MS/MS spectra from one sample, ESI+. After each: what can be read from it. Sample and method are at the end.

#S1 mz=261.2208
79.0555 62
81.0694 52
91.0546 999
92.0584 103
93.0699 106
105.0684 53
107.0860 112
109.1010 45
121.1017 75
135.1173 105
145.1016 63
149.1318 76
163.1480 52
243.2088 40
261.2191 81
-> Ion formula probably C18H29O+. Retention time: 6.5 min.

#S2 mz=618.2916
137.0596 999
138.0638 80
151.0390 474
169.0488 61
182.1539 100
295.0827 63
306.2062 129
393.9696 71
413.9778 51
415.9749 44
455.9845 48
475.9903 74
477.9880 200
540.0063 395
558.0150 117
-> Ion C32H44NO11+, likely [M+H]+ of C32H43NO11; structure open. Class: Tannins. Retention time: 5.4 min.
Candidates for C32H43NO11 [M+H]+, with the chance of each: COc1cc(C(=O)OCC2OC(Oc3ccc(CNC(=O)CCCCC=CC(C)C)cc3OC)C(O)C(O)C2O)ccc1O (in silico) 0.21 | none of these 0.79

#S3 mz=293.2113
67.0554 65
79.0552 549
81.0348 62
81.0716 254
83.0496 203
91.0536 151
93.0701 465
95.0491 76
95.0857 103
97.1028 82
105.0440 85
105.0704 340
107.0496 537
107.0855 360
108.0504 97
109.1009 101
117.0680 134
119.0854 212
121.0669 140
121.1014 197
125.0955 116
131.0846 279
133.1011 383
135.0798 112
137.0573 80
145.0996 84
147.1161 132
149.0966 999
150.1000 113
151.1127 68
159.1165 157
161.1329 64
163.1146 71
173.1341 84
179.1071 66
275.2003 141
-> Ion C18H29O3+, likely [M+H]+ of C18H28O3; structure open. Retention time: 6.6 min.

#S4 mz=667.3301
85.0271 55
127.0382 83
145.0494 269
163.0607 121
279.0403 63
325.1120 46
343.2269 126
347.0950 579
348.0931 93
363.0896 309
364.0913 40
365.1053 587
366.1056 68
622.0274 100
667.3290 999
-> Ion C32H52NaO13+, likely [M+Na]+ of C32H52O13; structure open. Class: Prenol lipids. Retention time: 5.2 min.

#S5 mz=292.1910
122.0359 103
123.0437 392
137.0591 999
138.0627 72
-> Ion formula C17H26NO3+; adduct and structure open. Retention time: 5.4 min.

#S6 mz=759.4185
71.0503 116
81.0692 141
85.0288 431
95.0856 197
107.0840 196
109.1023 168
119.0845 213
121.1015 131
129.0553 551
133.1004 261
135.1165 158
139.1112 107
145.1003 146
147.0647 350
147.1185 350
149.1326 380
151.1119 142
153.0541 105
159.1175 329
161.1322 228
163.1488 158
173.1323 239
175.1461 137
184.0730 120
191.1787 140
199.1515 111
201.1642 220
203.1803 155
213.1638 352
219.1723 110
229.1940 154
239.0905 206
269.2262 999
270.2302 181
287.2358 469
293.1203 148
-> Ion formula C38H63O15+; adduct and structure open. Class: Prenol lipids. Retention time: 4.7 min.

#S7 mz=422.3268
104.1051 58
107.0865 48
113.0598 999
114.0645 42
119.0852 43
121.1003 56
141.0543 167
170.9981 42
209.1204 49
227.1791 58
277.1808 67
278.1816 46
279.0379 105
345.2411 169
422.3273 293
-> Ion formula C25H44NO4+; adduct and structure open. Class: Prenol lipids. Retention time: 4.9 min.

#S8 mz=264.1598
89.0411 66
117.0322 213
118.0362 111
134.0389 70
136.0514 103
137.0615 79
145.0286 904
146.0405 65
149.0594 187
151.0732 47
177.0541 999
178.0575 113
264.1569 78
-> Ion formula C15H22NO3+; adduct and structure open. Class: Cinnamic acids and derivatives. Retention time: 4.9 min.

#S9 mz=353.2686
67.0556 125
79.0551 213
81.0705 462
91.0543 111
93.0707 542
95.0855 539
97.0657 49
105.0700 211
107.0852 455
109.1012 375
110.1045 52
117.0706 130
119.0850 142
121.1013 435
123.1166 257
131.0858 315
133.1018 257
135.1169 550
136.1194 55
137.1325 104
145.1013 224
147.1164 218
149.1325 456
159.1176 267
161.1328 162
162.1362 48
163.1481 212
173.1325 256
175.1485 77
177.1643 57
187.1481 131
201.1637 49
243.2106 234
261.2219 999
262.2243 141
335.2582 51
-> Ion formula C21H37O4+; adduct and structure open. Class: Fatty Acyls. Retention time: 6.5 min.

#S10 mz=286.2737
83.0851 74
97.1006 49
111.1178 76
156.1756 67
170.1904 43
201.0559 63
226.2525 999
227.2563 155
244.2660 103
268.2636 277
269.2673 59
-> Ion C17H36NO2+, likely [M+H]+ of C17H35NO2; structure open. Retention time: 6.1 min.

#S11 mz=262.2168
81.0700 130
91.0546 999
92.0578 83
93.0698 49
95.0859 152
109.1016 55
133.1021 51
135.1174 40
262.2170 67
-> Ion formula C17H28NO+; adduct and structure open. Retention time: 6.8 min.

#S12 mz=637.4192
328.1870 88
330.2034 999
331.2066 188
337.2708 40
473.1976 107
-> Ion formula C36H58N2NaO6+; adduct and structure open. Retention time: 6.2 min.

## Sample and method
Source given for the study: food metagenome
Acquired on: maXis
Preparation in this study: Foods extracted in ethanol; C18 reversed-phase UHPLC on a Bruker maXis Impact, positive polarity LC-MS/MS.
Study design: Untargeted LC-MS/MS metabolomics of simple and complex foods extracted in ethanol, part of a global food survey (plate 1). Samples were run at different dilutions alongside solvent blanks and standard mixes.
Run details: material: food; method: C18 RP-UHPLC, positive mode, maXis Impact; extract: ethanol; dose: 10x dilution
Project: FOOD Project - Plate 1
